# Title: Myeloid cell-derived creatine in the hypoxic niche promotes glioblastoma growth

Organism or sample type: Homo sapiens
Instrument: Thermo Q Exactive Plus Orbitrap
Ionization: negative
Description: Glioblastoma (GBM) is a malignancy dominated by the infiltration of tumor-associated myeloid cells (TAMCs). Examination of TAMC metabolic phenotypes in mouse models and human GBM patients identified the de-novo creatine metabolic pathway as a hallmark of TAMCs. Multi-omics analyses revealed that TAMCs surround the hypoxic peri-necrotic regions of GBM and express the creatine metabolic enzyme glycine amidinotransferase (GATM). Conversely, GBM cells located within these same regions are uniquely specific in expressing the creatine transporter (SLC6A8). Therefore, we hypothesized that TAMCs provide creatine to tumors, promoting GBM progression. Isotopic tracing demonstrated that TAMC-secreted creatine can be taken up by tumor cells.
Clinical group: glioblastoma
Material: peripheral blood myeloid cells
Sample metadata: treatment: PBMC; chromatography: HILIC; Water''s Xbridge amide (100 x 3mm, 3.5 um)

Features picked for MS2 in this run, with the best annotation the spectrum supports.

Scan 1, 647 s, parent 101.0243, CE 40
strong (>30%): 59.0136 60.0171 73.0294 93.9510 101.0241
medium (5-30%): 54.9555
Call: Assigned ions: 73.0294 C3H5O2-, 59.0136 C2H3O2-. Composition C4H5O3-; not identified further. Confidence 1.00.

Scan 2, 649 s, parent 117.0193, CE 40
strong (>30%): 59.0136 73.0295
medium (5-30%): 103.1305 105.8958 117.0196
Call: Assigned ions: 73.0295 C3H5O2-, 59.0136 C2H3O2-. Ion C4H5O4-, likely [M-H]- of C4H6O4; structure open. Confidence 0.98.
Possible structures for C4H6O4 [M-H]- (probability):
0.36 Succinic acid, O=C(O)CCC(=O)O
0.09 3-Methoxy-3-oxopropanoic acid, COC(=O)CC(=O)O
0.55 other

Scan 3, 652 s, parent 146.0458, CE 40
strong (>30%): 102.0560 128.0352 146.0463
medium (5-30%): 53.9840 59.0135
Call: Assigned ions: 128.0352 C5H6NO3-, 102.0560 C4H8NO2-, 59.0135 C2H3O2-. Composition C5H8NO4-; not identified further. Class: Carboxylic acids and derivatives. Confidence 1.00.

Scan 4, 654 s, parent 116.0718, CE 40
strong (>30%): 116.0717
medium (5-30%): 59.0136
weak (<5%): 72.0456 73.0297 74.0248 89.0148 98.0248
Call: Composition C5H10NO2-; not identified further. Class: Carboxylic acids and derivatives. Confidence 1.00.

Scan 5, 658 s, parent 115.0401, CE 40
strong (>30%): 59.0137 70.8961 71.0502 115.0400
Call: Fragment formulas: 71.0502 C4H7O-, 59.0137 C2H3O2-. Ion C5H7O3-, likely [M-H]- of C5H8O3; structure open. Confidence 0.98.
Possible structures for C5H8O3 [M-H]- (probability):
0.34 5-oxopentanoate, O=CCCCC(=O)O
0.08 4-hydroxypent-2-enoic acid, CC(O)C=CC(=O)O
0.06 3-Oxopentanoic acid, CCC(=O)CC(=O)O
0.52 other

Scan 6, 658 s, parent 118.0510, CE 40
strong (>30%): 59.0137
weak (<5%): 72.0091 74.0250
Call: Ion C4H8NO3-, likely [M-H]- of C4H9NO3; structure open. Class: Carboxylic acids and derivatives. Confidence 0.95.
Possible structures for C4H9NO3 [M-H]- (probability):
0.44 threonine, CC(O)C(N)C(=O)O
0.09 N-hydroxy-N-(2-hydroxyethyl)acetamide, CC(=O)N(O)CCO
0.08 .gamma.-Amino-.beta.-hydroxybutyric acid, NCC(O)CC(=O)O
0.08 N-ethoxy-N-hydroxyacetamide, CCON(O)C(C)=O
0.05 N-hydroxy-N-(1-hydroxyethyl)acetamide, CC(=O)N(O)C(C)O
0.26 other

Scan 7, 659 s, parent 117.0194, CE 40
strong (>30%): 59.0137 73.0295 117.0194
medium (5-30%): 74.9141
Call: Main product ions: 73.0295 C3H5O2-, 59.0137 C2H3O2-. Ion C4H5O4-, likely [M-H]- of C4H6O4; structure open. Confidence 0.90.
Possible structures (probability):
0.08 2,5-dioxabicyclo[2.1.0]pentane, C1OC2OC12 as [M+HCOO]-
0.06 3-methoxyoxirane-2-carboxylic acid, COC1OC1C(=O)O as [M-H]-
0.06 3-Methoxy-3-oxopropanoic acid, COC(=O)CC(=O)O as [M-H]-
0.06 Succinic acid, O=C(O)CCC(=O)O as [M-H]-
0.03 3-hydroxyoxetane-3-carboxylic acid, O=C(O)C1(O)COC1 as [M-H]-
0.71 other

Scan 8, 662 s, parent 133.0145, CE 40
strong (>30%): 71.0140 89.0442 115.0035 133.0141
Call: Fragments: 115.0035 C4H3O4-, 71.0140 C3H3O2-. Composition C4H5O5-; not identified further. Confidence 1.00.
